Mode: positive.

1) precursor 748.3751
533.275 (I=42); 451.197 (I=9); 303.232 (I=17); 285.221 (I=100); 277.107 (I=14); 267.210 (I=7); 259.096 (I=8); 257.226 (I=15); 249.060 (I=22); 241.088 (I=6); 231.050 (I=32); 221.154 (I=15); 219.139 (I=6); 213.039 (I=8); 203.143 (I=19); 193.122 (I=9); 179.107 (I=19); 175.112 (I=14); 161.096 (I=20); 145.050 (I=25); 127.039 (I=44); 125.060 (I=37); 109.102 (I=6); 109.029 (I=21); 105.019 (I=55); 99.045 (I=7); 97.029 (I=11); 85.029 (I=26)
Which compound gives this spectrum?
C35H58NO16+; most likely C35H54O16 as [M+NH4]+. No structure assigned. Estimated probability 0.95. Retention 5.8 min.
Fragment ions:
m/z 451.197 C23H31O9+
m/z 303.232 C20H31O2+
m/z 285.221 C20H29O+
m/z 277.107 C15H17O5+
m/z 267.210 C20H27+
m/z 259.096 C15H15O4+
m/z 257.226 C19H29+
m/z 249.060 C9H13O8+
m/z 231.050 C9H11O7+
m/z 221.154 C14H21O2+
m/z 219.139 C14H19O2+
m/z 213.039 C9H9O6+
m/z 203.143 C14H19O+
m/z 193.122 C12H17O2+
m/z 179.107 C11H15O2+
m/z 175.112 C12H15O+
m/z 161.096 C11H13O+
m/z 145.050 C6H9O4+
m/z 127.039 C6H7O3+
m/z 125.060 C7H9O2+
m/z 109.102 C8H13+
m/z 109.029 C6H5O2+
m/z 105.019 C3H5O4+
m/z 99.045 C5H7O2+
m/z 97.029 C5H5O2+
m/z 85.029 C4H5O2+

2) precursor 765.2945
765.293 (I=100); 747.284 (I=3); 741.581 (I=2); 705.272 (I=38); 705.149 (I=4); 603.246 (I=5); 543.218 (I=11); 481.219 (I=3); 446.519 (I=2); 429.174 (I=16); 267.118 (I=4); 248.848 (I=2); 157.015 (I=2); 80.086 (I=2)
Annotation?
C35H50NaO17+; most likely C35H50O17 as [M+Na]+. No structure assigned. Estimated probability 0.95. Retention 5.8 min.
Fragment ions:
m/z 765.293 C35H50NaO17+ precursor
m/z 747.284 C35H48NaO16+ (H2O lost)
m/z 705.272 C33H46NaO15+ (C2H4O2 lost)
m/z 543.218 C27H36NaO10+
m/z 481.219 C26H34NaO7+
m/z 267.118 C21H15+

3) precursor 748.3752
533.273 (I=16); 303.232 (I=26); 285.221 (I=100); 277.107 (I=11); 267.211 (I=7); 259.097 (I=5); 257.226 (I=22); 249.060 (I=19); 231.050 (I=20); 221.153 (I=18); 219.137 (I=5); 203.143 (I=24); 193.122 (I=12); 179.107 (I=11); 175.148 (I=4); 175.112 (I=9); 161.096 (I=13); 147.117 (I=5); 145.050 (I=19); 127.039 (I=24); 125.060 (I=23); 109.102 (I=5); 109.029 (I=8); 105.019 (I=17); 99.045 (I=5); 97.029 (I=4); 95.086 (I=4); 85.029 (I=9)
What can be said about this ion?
C35H58NO16+; most likely C35H54O16 as [M+NH4]+. No structure assigned. Estimated probability 0.98. Retention 5.8 min.
Fragment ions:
m/z 303.232 C20H31O2+
m/z 285.221 C20H29O+
m/z 277.107 C15H17O5+
m/z 267.211 C20H27+
m/z 259.097 C15H15O4+
m/z 257.226 C19H29+
m/z 249.060 C9H13O8+
m/z 231.050 C9H11O7+
m/z 221.153 C14H21O2+
m/z 203.143 C14H19O+
m/z 193.122 C12H17O2+
m/z 179.107 C11H15O2+
m/z 175.148 C13H19+
m/z 175.112 C12H15O+
m/z 161.096 C11H13O+
m/z 147.117 C11H15+
m/z 145.050 C6H9O4+
m/z 127.039 C6H7O3+
m/z 125.060 C7H9O2+
m/z 109.102 C8H13+
m/z 109.029 C6H5O2+
m/z 105.019 C3H5O4+
m/z 99.045 C5H7O2+
m/z 97.029 C5H5O2+
m/z 95.086 C7H11+
m/z 85.029 C4H5O2+

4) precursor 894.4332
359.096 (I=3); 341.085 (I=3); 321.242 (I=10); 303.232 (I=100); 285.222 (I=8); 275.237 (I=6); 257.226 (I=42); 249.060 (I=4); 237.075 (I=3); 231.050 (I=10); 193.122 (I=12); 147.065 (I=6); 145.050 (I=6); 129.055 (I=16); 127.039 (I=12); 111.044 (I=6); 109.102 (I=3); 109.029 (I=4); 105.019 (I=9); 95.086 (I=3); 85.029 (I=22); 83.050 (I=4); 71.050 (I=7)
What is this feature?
C41H68NO20+; most likely C41H64O20 as [M+NH4]+. No structure assigned. Estimated probability 0.98. Retention 5.8 min.
Fragment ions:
m/z 321.242 C20H33O3+
m/z 303.232 C20H31O2+
m/z 285.222 C20H29O+
m/z 275.237 C19H31O+
m/z 257.226 C19H29+
m/z 231.050 C9H11O7+
m/z 193.122 C12H17O2+
m/z 147.065 C6H11O4+
m/z 145.050 C6H9O4+
m/z 129.055 C6H9O3+
m/z 127.039 C6H7O3+
m/z 111.044 C6H7O2+
m/z 105.019 C3H5O4+
m/z 85.029 C4H5O2+
m/z 71.050 C4H7O+

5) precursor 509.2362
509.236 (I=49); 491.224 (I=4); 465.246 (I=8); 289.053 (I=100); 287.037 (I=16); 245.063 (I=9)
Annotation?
C24H38NaO10+; most likely C24H38O10 as [M+Na]+. No structure assigned. Estimated probability 0.99. Retention 5.8 min.
Fragment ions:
m/z 509.236 C24H38NaO10+ precursor
m/z 491.224 C24H36NaO9+ (H2O lost)
m/z 465.246 C23H38NaO8+ (CO2 lost)
m/z 289.053 C9H14NaO9+
m/z 287.037 C9H12NaO9+
m/z 245.063 C8H14NaO7+

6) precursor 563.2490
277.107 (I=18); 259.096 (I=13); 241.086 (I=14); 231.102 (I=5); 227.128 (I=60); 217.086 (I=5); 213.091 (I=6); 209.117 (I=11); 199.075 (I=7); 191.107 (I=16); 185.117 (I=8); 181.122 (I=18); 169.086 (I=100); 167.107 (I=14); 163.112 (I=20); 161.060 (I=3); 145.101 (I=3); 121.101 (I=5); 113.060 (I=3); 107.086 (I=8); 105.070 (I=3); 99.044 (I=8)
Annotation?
Ion formula C29H39O11+; adduct and structure open. Estimated probability 0.97. Retention 5.8 min.
Fragment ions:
m/z 277.107 C15H17O5+
m/z 259.096 C15H15O4+
m/z 241.086 C15H13O3+
m/z 231.102 C14H15O3+
m/z 227.128 C12H19O4+
m/z 217.086 C13H13O3+
m/z 213.091 C14H13O2+
m/z 209.117 C12H17O3+
m/z 199.075 C13H11O2+
m/z 191.107 C12H15O2+
m/z 185.117 C10H17O3+
m/z 181.122 C11H17O2+
m/z 169.086 C9H13O3+
m/z 167.107 C10H15O2+
m/z 163.112 C11H15O+
m/z 121.101 C9H13+
m/z 107.086 C8H11+
m/z 99.044 C5H7O2+

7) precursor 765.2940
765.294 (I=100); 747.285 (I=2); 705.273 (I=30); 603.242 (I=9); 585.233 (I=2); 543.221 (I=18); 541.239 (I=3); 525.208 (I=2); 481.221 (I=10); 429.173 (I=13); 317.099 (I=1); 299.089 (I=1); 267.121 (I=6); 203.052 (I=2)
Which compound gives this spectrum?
C35H50NaO17+; most likely C35H50O17 as [M+Na]+. No structure assigned. Estimated probability 0.97. Retention 5.8 min.
Fragment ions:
m/z 765.294 C35H50NaO17+ precursor
m/z 747.285 C35H48NaO16+ (H2O lost)
m/z 705.273 C33H46NaO15+ (C2H4O2 lost)
m/z 603.242 C29H40NaO12+ (C6H10O5 lost)
m/z 585.233 C29H38NaO11+ (C6H12O6 lost)
m/z 541.239 C28H38NaO9+
m/z 525.208 C27H34NaO9+
m/z 429.173 C18H30NaO10+
m/z 299.089 C15H16NaO5+
m/z 267.121 C12H20NaO5+
m/z 203.052 C6H12NaO6+

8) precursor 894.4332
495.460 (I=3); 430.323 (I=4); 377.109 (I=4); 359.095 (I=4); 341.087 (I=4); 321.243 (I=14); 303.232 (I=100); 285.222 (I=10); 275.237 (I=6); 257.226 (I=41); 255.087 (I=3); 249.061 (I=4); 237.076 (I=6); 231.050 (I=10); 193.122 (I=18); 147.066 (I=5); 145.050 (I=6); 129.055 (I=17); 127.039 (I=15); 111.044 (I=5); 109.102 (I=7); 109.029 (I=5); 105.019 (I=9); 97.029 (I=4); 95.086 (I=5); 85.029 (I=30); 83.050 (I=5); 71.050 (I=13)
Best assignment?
C41H68NO20+; most likely C41H64O20 as [M+NH4]+. No structure assigned. Estimated probability 0.98. Retention 5.9 min.
Fragment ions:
m/z 321.243 C20H33O3+
m/z 303.232 C20H31O2+
m/z 285.222 C20H29O+
m/z 275.237 C19H31O+
m/z 257.226 C19H29+
m/z 237.076 C12H13O5+
m/z 231.050 C9H11O7+
m/z 193.122 C12H17O2+
m/z 147.066 C6H11O4+
m/z 145.050 C6H9O4+
m/z 129.055 C6H9O3+
m/z 127.039 C6H7O3+
m/z 111.044 C6H7O2+
m/z 109.102 C8H13+
m/z 109.029 C6H5O2+
m/z 105.019 C3H5O4+
m/z 97.029 C5H5O2+
m/z 95.086 C7H11+
m/z 85.029 C4H5O2+
m/z 83.050 C5H7O+
m/z 71.050 C4H7O+

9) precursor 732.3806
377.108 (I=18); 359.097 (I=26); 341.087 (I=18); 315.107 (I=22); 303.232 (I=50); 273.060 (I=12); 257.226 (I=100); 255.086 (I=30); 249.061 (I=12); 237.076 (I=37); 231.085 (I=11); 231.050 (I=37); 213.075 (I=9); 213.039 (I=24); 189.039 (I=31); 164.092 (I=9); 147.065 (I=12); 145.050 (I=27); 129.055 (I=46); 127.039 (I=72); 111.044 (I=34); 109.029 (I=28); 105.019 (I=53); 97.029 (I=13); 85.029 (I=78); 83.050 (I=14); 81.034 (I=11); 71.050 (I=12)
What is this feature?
C35H58NO15+; most likely C35H54O15 as [M+NH4]+. No structure assigned. Class: Prenol lipids. Estimated probability 0.99. Retention 5.9 min.
Fragment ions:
m/z 377.108 C15H21O11+
m/z 359.097 C15H19O10+
m/z 341.087 C15H17O9+
m/z 315.107 C14H19O8+
m/z 303.232 C20H31O2+
m/z 273.060 C11H13O8+
m/z 257.226 C19H29+
m/z 255.086 C12H15O6+
m/z 249.061 C9H13O8+
m/z 237.076 C12H13O5+
m/z 231.050 C9H11O7+
m/z 213.075 C10H13O5+
m/z 213.039 C9H9O6+
m/z 189.039 C7H9O6+
m/z 164.092 C6H14NO4+
m/z 147.065 C6H11O4+
m/z 145.050 C6H9O4+
m/z 129.055 C6H9O3+
m/z 127.039 C6H7O3+
m/z 111.044 C6H7O2+
m/z 109.029 C6H5O2+
m/z 105.019 C3H5O4+
m/z 97.029 C5H5O2+
m/z 85.029 C4H5O2+
m/z 83.050 C5H7O+
m/z 81.034 C5H5O+
m/z 71.050 C4H7O+

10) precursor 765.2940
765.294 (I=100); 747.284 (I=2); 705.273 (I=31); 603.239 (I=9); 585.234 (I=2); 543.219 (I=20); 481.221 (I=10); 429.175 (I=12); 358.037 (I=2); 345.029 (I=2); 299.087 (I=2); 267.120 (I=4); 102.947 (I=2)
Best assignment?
C35H50NaO17+; most likely C35H50O17 as [M+Na]+. No structure assigned. Estimated probability 0.97. Retention 5.9 min.
Fragment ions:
m/z 765.294 C35H50NaO17+ precursor
m/z 747.284 C35H48NaO16+ (H2O lost)
m/z 705.273 C33H46NaO15+ (C2H4O2 lost)
m/z 603.239 C29H40NaO12+ (C6H10O5 lost)
m/z 585.234 C29H38NaO11+ (C6H12O6 lost)
m/z 543.219 C27H36NaO10+
m/z 267.120 C12H20NaO5+

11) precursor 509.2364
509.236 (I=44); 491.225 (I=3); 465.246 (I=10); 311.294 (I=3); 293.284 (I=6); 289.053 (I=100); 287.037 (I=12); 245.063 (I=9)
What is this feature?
C24H38NaO10+; most likely C24H38O10 as [M+Na]+. No structure assigned. Estimated probability 0.97. Retention 5.9 min.
Fragment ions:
m/z 509.236 C24H38NaO10+ precursor
m/z 465.246 C23H38NaO8+ (CO2 lost)
m/z 293.284 C20H37O+
m/z 289.053 C9H14NaO9+
m/z 287.037 C9H12NaO9+
m/z 245.063 C8H14NaO7+

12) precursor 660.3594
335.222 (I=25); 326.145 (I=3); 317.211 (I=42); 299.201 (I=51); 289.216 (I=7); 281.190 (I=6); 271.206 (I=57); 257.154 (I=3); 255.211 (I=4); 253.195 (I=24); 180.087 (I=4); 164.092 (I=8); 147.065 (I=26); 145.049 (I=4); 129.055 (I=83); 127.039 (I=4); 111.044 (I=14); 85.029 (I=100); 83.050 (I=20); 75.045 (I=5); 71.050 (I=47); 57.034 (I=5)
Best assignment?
C32H54NO13+; most likely C32H50O13 as [M+NH4]+. No structure assigned. Class: Prenol lipids. Estimated probability 1.00. Retention 5.9 min.
Fragment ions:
m/z 335.222 C20H31O4+
m/z 317.211 C20H29O3+
m/z 299.201 C20H27O2+
m/z 289.216 C19H29O2+
m/z 281.190 C20H25O+
m/z 271.206 C19H27O+
m/z 255.211 C19H27+
m/z 253.195 C19H25+
m/z 180.087 C6H14NO5+
m/z 164.092 C6H14NO4+
m/z 147.065 C6H11O4+
m/z 129.055 C6H9O3+
m/z 127.039 C6H7O3+
m/z 111.044 C6H7O2+
m/z 85.029 C4H5O2+
m/z 83.050 C5H7O+
m/z 75.045 C3H7O2+
m/z 71.050 C4H7O+
m/z 57.034 C3H5O+

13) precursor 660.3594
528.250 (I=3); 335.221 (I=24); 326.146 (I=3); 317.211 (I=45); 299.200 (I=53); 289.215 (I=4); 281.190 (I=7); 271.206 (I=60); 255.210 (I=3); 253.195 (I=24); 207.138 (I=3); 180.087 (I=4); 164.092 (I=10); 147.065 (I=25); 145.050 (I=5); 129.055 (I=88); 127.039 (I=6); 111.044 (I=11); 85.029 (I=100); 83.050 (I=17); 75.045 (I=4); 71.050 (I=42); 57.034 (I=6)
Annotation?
C32H54NO13+; most likely C32H50O13 as [M+NH4]+. No structure assigned. Estimated probability 1.00. Retention 5.9 min.
Fragment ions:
m/z 335.221 C20H31O4+
m/z 317.211 C20H29O3+
m/z 299.200 C20H27O2+
m/z 289.215 C19H29O2+
m/z 281.190 C20H25O+
m/z 271.206 C19H27O+
m/z 253.195 C19H25+
m/z 180.087 C6H14NO5+
m/z 164.092 C6H14NO4+
m/z 147.065 C6H11O4+
m/z 145.050 C6H9O4+
m/z 129.055 C6H9O3+
m/z 127.039 C6H7O3+
m/z 111.044 C6H7O2+
m/z 85.029 C4H5O2+
m/z 83.050 C5H7O+
m/z 75.045 C3H7O2+
m/z 71.050 C4H7O+
m/z 57.034 C3H5O+

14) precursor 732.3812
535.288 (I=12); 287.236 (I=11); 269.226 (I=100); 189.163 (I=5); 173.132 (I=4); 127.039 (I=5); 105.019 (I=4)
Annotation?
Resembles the [M+NH4]+ spectrum of Nicotianoside IX (C=CC(C)(CCC=C(C)CCC=C(C)CCC=C(C)COC1OC(COC(=O)CC(=O)O)C(O)C(O)C1O)OC1OC(CO)C(O)C(O)C1O, m/z 734.3957); the precursor differs by -H2. Likely C35H54O15, observed as [M+NH4]+. The formula is firmer than the structure. Retention 5.9 min.
Fragment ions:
m/z 535.288 C29H43O9+ (C6H15NO6 lost)
m/z 287.236 C20H31O+
m/z 269.226 C20H29+
m/z 189.163 C14H21+
m/z 173.132 C13H17+
m/z 127.039 C6H7O3+
m/z 105.019 C3H5O4+

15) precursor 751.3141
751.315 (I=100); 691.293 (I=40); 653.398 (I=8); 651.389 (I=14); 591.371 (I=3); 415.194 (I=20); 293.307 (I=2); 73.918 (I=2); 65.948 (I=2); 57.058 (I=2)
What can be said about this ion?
Unknown. Retention 6.0 min.

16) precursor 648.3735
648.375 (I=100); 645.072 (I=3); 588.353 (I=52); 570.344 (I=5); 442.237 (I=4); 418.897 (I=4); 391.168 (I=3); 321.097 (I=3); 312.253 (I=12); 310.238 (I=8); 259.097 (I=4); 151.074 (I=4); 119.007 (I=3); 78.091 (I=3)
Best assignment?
Unassigned. Retention 6.0 min.

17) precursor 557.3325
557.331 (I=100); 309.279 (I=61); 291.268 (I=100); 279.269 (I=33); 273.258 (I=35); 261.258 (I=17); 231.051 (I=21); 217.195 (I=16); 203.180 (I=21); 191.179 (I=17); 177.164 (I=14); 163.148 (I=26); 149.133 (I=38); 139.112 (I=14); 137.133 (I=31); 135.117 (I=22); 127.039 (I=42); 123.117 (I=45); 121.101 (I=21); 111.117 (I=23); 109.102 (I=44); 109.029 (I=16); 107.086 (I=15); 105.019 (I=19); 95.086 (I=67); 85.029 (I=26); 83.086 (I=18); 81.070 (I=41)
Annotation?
Ion formula C29H49O10+; adduct and structure open. Class: Prenol lipids. Estimated probability 0.99. Retention 6.0 min.
Fragment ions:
m/z 557.331 C29H49O10+ precursor
m/z 309.279 C20H37O2+
m/z 291.268 C20H35O+
m/z 279.269 C19H35O+
m/z 273.258 C20H33+
m/z 261.258 C19H33+
m/z 231.051 C9H11O7+
m/z 217.195 C16H25+
m/z 203.180 C15H23+
m/z 191.179 C14H23+
m/z 177.164 C13H21+
m/z 163.148 C12H19+
m/z 149.133 C11H17+
m/z 139.112 C9H15O+
m/z 137.133 C10H17+
m/z 135.117 C10H15+
m/z 127.039 C6H7O3+
m/z 123.117 C9H15+
m/z 121.101 C9H13+
m/z 111.117 C8H15+
m/z 109.102 C8H13+
m/z 109.029 C6H5O2+
m/z 107.086 C8H11+
m/z 105.019 C3H5O4+
m/z 95.086 C7H11+
m/z 85.029 C4H5O2+
m/z 83.086 C6H11+
m/z 81.070 C6H9+

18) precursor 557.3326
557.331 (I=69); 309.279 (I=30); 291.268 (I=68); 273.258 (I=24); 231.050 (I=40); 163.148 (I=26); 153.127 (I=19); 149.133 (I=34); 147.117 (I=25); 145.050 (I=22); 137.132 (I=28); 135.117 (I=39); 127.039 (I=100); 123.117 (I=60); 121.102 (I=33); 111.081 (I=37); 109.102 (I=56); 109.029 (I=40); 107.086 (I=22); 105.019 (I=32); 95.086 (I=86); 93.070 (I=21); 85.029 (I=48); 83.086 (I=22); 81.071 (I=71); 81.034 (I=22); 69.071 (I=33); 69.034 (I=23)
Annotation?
Ion formula C29H49O10+; adduct and structure open. Estimated probability 0.99. Retention 6.0 min.
Fragment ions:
m/z 557.331 C29H49O10+ precursor
m/z 309.279 C20H37O2+
m/z 291.268 C20H35O+
m/z 273.258 C20H33+
m/z 231.050 C9H11O7+
m/z 163.148 C12H19+
m/z 153.127 C10H17O+
m/z 149.133 C11H17+
m/z 147.117 C11H15+
m/z 145.050 C6H9O4+
m/z 137.132 C10H17+
m/z 135.117 C10H15+
m/z 127.039 C6H7O3+
m/z 123.117 C9H15+
m/z 121.102 C9H13+
m/z 111.081 C7H11O+
m/z 109.102 C8H13+
m/z 109.029 C6H5O2+
m/z 107.086 C8H11+
m/z 105.019 C3H5O4+
m/z 95.086 C7H11+
m/z 93.070 C7H9+
m/z 85.029 C4H5O2+
m/z 83.086 C6H11+
m/z 81.071 C6H9+
m/z 81.034 C5H5O+
m/z 69.071 C5H9+
m/z 69.034 C4H5O+

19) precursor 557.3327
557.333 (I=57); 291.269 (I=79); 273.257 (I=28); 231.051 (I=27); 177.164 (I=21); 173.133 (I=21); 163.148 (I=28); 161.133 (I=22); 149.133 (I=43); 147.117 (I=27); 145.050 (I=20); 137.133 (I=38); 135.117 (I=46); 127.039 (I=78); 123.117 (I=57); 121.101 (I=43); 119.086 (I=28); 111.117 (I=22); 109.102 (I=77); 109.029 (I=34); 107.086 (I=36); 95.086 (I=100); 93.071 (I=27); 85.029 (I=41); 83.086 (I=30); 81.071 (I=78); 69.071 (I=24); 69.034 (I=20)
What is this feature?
Ion formula C29H49O10+; adduct and structure open. Class: Prenol lipids. Estimated probability 0.99. Retention 6.1 min.
Fragment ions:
m/z 557.333 C29H49O10+ precursor
m/z 291.269 C20H35O+
m/z 273.257 C20H33+
m/z 231.051 C9H11O7+
m/z 177.164 C13H21+
m/z 173.133 C13H17+
m/z 163.148 C12H19+
m/z 161.133 C12H17+
m/z 149.133 C11H17+
m/z 147.117 C11H15+
m/z 145.050 C6H9O4+
m/z 137.133 C10H17+
m/z 135.117 C10H15+
m/z 127.039 C6H7O3+
m/z 123.117 C9H15+
m/z 121.101 C9H13+
m/z 119.086 C9H11+
m/z 111.117 C8H15+
m/z 109.102 C8H13+
m/z 109.029 C6H5O2+
m/z 107.086 C8H11+
m/z 95.086 C7H11+
m/z 93.071 C7H9+
m/z 85.029 C4H5O2+
m/z 83.086 C6H11+
m/z 81.071 C6H9+
m/z 69.071 C5H9+
m/z 69.034 C4H5O+

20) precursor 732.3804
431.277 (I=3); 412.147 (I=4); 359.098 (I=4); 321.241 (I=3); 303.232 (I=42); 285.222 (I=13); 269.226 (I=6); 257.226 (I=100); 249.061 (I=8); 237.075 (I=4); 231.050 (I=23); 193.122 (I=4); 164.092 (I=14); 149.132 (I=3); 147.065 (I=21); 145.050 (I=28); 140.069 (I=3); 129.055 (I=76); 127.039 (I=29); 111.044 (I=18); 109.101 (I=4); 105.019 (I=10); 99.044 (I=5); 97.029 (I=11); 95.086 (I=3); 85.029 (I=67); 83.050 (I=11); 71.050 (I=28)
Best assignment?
C35H58NO15+; most likely C35H54O15 as [M+NH4]+. No structure assigned. Class: Prenol lipids. Estimated probability 0.97. Retention 6.1 min.
Fragment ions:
m/z 303.232 C20H31O2+
m/z 285.222 C20H29O+
m/z 269.226 C20H29+
m/z 257.226 C19H29+
m/z 249.061 C9H13O8+
m/z 237.075 C12H13O5+
m/z 231.050 C9H11O7+
m/z 164.092 C6H14NO4+
m/z 147.065 C6H11O4+
m/z 145.050 C6H9O4+
m/z 129.055 C6H9O3+
m/z 127.039 C6H7O3+
m/z 111.044 C6H7O2+
m/z 105.019 C3H5O4+
m/z 99.044 C5H7O2+
m/z 97.029 C5H5O2+
m/z 85.029 C4H5O2+
m/z 83.050 C5H7O+
m/z 71.050 C4H7O+

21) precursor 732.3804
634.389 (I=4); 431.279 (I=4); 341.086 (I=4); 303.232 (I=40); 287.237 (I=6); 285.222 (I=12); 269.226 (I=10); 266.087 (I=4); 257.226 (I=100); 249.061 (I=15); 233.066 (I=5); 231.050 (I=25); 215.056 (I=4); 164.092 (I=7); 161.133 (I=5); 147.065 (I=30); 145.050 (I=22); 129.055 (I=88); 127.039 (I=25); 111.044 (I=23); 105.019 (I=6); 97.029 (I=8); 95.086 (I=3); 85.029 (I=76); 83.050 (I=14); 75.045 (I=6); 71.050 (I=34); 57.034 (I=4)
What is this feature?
C35H58NO15+; most likely C35H54O15 as [M+NH4]+. No structure assigned. Class: Prenol lipids. Estimated probability 0.97. Retention 6.1 min.
Fragment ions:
m/z 431.279 C26H39O5+
m/z 303.232 C20H31O2+
m/z 287.237 C20H31O+
m/z 285.222 C20H29O+
m/z 269.226 C20H29+
m/z 266.087 C9H16NO8+
m/z 257.226 C19H29+
m/z 249.061 C9H13O8+
m/z 233.066 C9H13O7+
m/z 231.050 C9H11O7+
m/z 215.056 C9H11O6+
m/z 164.092 C6H14NO4+
m/z 161.133 C12H17+
m/z 147.065 C6H11O4+
m/z 145.050 C6H9O4+
m/z 129.055 C6H9O3+
m/z 127.039 C6H7O3+
m/z 111.044 C6H7O2+
m/z 105.019 C3H5O4+
m/z 97.029 C5H5O2+
m/z 85.029 C4H5O2+
m/z 83.050 C5H7O+
m/z 75.045 C3H7O2+
m/z 71.050 C4H7O+

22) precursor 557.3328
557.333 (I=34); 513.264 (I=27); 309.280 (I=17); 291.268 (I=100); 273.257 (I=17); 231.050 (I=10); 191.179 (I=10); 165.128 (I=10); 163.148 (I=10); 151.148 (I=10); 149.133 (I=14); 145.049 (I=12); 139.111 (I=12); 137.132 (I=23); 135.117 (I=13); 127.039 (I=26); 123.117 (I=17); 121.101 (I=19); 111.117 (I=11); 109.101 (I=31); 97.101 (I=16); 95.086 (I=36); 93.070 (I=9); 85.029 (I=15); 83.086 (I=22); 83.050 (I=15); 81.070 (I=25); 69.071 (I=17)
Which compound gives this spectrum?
Ion formula C29H49O10+; adduct and structure open. Class: Prenol lipids. Estimated probability 0.99. Retention 6.1 min.
Fragment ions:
m/z 557.333 C29H49O10+ precursor
m/z 309.280 C20H37O2+
m/z 291.268 C20H35O+
m/z 273.257 C20H33+
m/z 231.050 C9H11O7+
m/z 191.179 C14H23+
m/z 165.128 C11H17O+
m/z 163.148 C12H19+
m/z 151.148 C11H19+
m/z 149.133 C11H17+
m/z 145.049 C6H9O4+
m/z 139.111 C9H15O+
m/z 137.132 C10H17+
m/z 135.117 C10H15+
m/z 127.039 C6H7O3+
m/z 123.117 C9H15+
m/z 121.101 C9H13+
m/z 111.117 C8H15+
m/z 109.101 C8H13+
m/z 97.101 C7H13+
m/z 95.086 C7H11+
m/z 93.070 C7H9+
m/z 85.029 C4H5O2+
m/z 83.086 C6H11+
m/z 83.050 C5H7O+
m/z 81.070 C6H9+
m/z 69.071 C5H9+

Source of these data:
Source: Stokesia
MS platform: Orbitrap Fusion
Material: leaf
Setting: botanical garden, adult live plants
Project: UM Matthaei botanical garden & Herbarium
